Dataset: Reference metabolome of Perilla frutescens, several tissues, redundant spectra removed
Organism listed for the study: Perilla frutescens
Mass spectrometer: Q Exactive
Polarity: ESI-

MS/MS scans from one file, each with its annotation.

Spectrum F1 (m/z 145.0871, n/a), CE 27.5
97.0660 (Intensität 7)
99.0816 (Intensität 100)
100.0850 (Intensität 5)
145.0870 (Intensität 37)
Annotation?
Ion formula C7H13O3-; adduct and structure open.
Peak assignments: 145.0870 precursor; 99.0816 C6H11O- (loss of CH2O2); 97.0660 C6H9O- (loss of CH4O2)

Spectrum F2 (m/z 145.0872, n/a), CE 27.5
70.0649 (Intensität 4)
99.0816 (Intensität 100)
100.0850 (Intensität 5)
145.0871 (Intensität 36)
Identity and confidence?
Ion formula C7H13O3-; adduct and structure open.
Peak assignments: 145.0871 precursor; 99.0816 C6H11O- (loss of CH2O2)

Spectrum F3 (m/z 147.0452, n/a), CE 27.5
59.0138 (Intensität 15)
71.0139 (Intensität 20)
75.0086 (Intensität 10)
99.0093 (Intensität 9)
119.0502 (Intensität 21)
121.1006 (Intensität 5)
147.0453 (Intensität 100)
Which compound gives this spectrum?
Ion formula C9H7O2-; adduct and structure open.
Peak assignments: 147.0453 precursor; 119.0502 C8H7O- (loss of CO); 71.0139 C3H3O2- (loss of C6H4); 59.0138 C2H3O2- (loss of C7H4)

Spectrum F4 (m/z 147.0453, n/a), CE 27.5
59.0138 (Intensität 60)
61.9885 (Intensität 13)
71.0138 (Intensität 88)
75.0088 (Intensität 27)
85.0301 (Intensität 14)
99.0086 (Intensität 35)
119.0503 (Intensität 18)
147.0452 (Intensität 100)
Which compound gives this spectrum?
Ion formula C9H7O2-; adduct and structure open.
Peak assignments: 147.0452 precursor; 119.0503 C8H7O- (loss of CO); 71.0138 C3H3O2- (loss of C6H4); 59.0138 C2H3O2- (loss of C7H4)

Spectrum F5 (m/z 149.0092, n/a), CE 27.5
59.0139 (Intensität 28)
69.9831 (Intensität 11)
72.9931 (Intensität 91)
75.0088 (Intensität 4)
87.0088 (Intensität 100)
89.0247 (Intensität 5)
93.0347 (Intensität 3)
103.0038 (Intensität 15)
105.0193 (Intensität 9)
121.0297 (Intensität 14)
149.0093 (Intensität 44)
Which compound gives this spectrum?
[M-H]- of Tartaric acid (C4H6O6); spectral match. O=C(O)C(O)C(O)C(=O)O.
Peak assignments: 149.0093 precursor; 105.0193 C3H5O4- (loss of CO2); 103.0038 C3H3O4- (loss of CH2O2); 87.0088 C3H3O3- (loss of CH2O3); 75.0088 C2H3O3- (loss of C2H2O3); 72.9931 C2HO3- (loss of C2H4O3); 59.0139 C2H3O2- acetate or sugar cross-ring ion

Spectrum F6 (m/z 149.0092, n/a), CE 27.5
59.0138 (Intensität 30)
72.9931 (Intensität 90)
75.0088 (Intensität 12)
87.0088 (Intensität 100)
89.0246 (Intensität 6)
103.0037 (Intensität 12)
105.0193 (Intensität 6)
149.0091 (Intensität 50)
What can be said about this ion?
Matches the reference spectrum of Tartaric acid. Formula C4H6O6, ion [M-H]-, structure O=C(O)C(O)C(O)C(=O)O. Compound class: Organooxygen compounds.
Peak assignments: 149.0091 precursor; 105.0193 C3H5O4- (loss of CO2); 103.0037 C3H3O4- (loss of CH2O2); 87.0088 C3H3O3- (loss of CH2O3); 75.0088 C2H3O3- (loss of C2H2O3); 72.9931 C2HO3- (loss of C2H4O3); 59.0138 C2H3O2- acetate or sugar cross-ring ion

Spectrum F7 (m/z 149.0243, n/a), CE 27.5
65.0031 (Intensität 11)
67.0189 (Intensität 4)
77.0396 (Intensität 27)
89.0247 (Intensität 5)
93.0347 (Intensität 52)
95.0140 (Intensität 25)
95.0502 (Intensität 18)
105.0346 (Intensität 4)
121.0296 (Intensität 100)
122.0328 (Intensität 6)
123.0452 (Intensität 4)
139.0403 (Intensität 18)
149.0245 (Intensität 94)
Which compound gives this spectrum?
Ion formula C8H5O3-; adduct and structure open.
Peak assignments: 149.0245 precursor; 121.0296 C7H5O2- (loss of CO); 95.0140 C5H3O2- (loss of C3H2O); 93.0347 C6H5O- (loss of C2O2); 77.0396 C6H5- (loss of C2O3); 65.0031 C4HO- (loss of C4H4O2)

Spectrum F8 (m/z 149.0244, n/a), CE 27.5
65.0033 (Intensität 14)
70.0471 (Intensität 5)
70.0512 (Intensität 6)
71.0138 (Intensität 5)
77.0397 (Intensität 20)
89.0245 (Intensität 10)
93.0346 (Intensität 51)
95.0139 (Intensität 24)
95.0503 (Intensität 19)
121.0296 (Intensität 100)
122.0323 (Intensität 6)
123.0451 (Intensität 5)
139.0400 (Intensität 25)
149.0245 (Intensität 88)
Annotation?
Ion formula C8H5O3-; adduct and structure open.
Peak assignments: 149.0245 precursor; 121.0296 C7H5O2- (loss of CO); 95.0139 C5H3O2- (loss of C3H2O); 93.0346 C6H5O- (loss of C2O2); 77.0397 C6H5- (loss of C2O3); 65.0033 C4HO- (loss of C4H4O2)

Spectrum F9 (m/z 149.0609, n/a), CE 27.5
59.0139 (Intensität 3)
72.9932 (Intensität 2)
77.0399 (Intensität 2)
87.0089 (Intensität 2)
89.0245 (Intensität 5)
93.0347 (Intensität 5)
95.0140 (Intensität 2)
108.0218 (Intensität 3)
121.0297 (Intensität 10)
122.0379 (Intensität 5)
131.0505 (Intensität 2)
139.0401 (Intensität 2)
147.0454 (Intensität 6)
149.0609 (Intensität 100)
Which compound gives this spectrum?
Ion formula C9H9O2-; adduct and structure open. Class: Phenols.
Peak assignments: 149.0609 precursor; 131.0505 C9H7O- (loss of H2O); 122.0379 C7H6O2-•; 121.0297 C7H5O2- (loss of C2H4); 108.0218 C6H4O2-•; 95.0140 C5H3O2- (loss of C4H6); 93.0347 C6H5O- (loss of C3H4O); 77.0399 C6H5- (loss of C3H4O2); 59.0139 C2H3O2- (loss of C7H6)

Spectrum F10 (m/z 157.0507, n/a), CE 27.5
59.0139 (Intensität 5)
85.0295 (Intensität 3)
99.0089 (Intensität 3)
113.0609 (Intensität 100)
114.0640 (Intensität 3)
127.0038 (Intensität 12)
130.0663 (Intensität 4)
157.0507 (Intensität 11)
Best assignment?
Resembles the [M-H]- spectrum of 1,2-Cyclohexanedicarboxylic acid (O=C(O)C1CCCCC1C(=O)O, m/z 171.0663); the precursor differs by -CH2. Formula C7H10O4, [M-H]-. The scaffold is a hypothesis.
Peak assignments: 157.0507 precursor; 113.0609 C6H9O2- (loss of CO2); 59.0139 C2H3O2- (loss of C5H6O2)

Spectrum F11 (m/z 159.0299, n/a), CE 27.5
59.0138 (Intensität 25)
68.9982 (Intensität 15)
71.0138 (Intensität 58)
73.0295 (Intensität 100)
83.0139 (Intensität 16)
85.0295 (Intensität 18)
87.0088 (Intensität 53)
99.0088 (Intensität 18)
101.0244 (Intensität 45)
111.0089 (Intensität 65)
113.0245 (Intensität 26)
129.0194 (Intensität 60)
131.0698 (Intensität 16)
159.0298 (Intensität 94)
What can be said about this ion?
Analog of 1,6-anhydro-b-glucose (OC1C2COC(O2)C(O)C1O); mass difference -2.0157, -H2. That gives C6H8O5 ([M-H]-). The scaffold is a hypothesis.
Peak assignments: 159.0298 precursor; 129.0194 C5H5O4- (loss of CH2O); 113.0245 C5H5O3- (loss of CH2O2); 111.0089 C5H3O3- (loss of CH4O2); 101.0244 C4H5O3- (loss of C2H2O2); 99.0088 C4H3O3- (loss of C2H4O2); 87.0088 C3H3O3- (loss of C3H4O2); 85.0295 C4H5O2- (loss of C2H2O3); 83.0139 C4H3O2- (loss of C2H4O3); 73.0295 C3H5O2- (loss of C3H2O3); 71.0138 C3H3O2- (loss of C3H4O3); 68.9982 C3HO2- (loss of C3H6O3); 59.0138 C2H3O2-

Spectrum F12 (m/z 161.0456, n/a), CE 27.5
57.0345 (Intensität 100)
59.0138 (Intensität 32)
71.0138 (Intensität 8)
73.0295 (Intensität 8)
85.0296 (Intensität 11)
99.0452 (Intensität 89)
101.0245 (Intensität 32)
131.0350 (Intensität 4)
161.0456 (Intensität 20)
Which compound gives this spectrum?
C6H10O5, seen as [M-H]-. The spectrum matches Meglutol, CC(O)(CC(=O)O)CC(=O)O (MSI level 2).
Peak assignments: 161.0456 precursor; 101.0245 C4H5O3- (loss of C2H4O2); 99.0452 C5H7O2- (loss of CH2O3); 73.0295 C3H5O2- (loss of C3H4O3); 59.0138 C2H3O2- acetate or sugar cross-ring ion; 57.0345 C3H5O-

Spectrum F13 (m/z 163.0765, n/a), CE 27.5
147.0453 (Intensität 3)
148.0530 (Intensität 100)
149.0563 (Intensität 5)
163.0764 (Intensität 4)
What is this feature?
Ion formula C10H11O2-; adduct and structure open. Class: Phenols.
Peak assignments: 163.0764 precursor; 148.0530 C9H8O2-•

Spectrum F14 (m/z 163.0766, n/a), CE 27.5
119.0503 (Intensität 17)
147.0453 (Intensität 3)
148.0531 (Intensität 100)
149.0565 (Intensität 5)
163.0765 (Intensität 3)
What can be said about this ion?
Ion formula C10H11O2-; adduct and structure open. Class: Phenols.
Peak assignments: 163.0765 precursor; 148.0531 C9H8O2-•; 119.0503 C8H7O- (loss of C2H4O)

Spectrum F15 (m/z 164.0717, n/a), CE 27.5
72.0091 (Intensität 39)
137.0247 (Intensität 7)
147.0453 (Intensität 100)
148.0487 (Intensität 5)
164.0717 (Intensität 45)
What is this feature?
Putatively Phenylalanine (C9H11NO2, [M-H]-): NC(Cc1ccccc1)C(=O)O.
Peak assignments: 164.0717 precursor; 147.0453 C9H7O2- (loss of NH3); 72.0091 C2H2NO2- (loss of C7H8)

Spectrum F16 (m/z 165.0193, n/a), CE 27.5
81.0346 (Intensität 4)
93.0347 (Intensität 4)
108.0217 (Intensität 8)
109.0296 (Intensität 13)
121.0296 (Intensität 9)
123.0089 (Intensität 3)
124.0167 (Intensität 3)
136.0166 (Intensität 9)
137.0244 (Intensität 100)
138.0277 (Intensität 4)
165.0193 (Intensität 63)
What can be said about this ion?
C8H5O4-; most likely C8H6O4 as [M-H]-. No structure assigned.
Peak assignments: 165.0193 precursor; 137.0244 C7H5O3- (loss of CO); 121.0296 C7H5O2- (loss of CO2); 109.0296 C6H5O2- (loss of C2O2)
Chance of each structure for C8H6O4 [M-H]-: 8% 4,5-dihydroxyphthalaldehyde, O=Cc1cc(O)c(O)cc1C=O; 8% 2,5-dihydroxybenzene-1,3-dicarbaldehyde, O=Cc1cc(O)cc(C=O)c1O; 84% not listed

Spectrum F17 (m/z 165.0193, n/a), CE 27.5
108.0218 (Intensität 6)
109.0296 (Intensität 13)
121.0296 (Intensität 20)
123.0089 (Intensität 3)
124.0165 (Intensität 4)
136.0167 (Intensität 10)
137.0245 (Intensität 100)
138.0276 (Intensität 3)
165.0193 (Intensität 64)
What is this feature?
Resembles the [M-H]- spectrum of 3-Hydroxybenzaldehyde (O=Cc1cccc(O)c1, m/z 121.0295); the precursor differs by +CO2. Ion C8H5O4-, neutral C8H6O4. Likely change: a carboxyl group added. The link is tentative.
Peak assignments: 165.0193 precursor; 137.0245 C7H5O3- (loss of CO); 121.0296 C7H5O2- (loss of CO2); 109.0296 C6H5O2- (loss of C2O2)

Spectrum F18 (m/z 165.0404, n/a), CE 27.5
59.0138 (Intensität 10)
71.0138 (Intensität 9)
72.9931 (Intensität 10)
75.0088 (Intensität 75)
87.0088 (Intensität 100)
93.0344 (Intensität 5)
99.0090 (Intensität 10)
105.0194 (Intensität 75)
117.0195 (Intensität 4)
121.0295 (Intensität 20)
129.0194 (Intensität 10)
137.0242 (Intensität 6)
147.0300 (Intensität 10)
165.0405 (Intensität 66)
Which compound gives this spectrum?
Ion formula C5H9O6-; adduct and structure open.
Peak assignments: 165.0405 precursor; 147.0300 C5H7O5- (loss of H2O); 129.0194 C5H5O4- (loss of 2 H2O); 105.0194 C3H5O4- (loss of C2H4O2); 99.0090 C4H3O3- (loss of CH6O3); 87.0088 C3H3O3- (loss of C2H6O3); 75.0088 C2H3O3- (loss of C3H6O3); 72.9931 C2HO3- (loss of C3H8O3); 71.0138 C3H3O2- (loss of C2H6O4); 59.0138 C2H3O2-

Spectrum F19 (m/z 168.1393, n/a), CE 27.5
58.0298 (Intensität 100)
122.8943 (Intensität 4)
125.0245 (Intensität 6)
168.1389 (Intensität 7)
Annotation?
C10H18NO-; most likely C10H19NO as [M-H]-. No structure assigned.
Peak assignments: 168.1389 precursor; 58.0298 C2H4NO-

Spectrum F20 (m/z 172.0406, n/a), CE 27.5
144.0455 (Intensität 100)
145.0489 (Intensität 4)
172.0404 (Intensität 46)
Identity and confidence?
C10H6NO2-; most likely C10H7NO2 as [M-H]-. No structure assigned.
Peak assignments: 172.0404 precursor; 144.0455 C9H6NO- (loss of CO)
Chance of each structure for C10H7NO2 [M-H]-: 17% N-Phenylmaleimide, O=C1C=CC(=O)N1c1ccccc1; 8% 1-Nitroso-2-naphthol, O=Nc1c(O)ccc2ccccc12; 3% 8-Hydroxyquinoline-2-carboxaldehyde, O=Cc1ccc2cccc(O)c2n1; 72% not listed
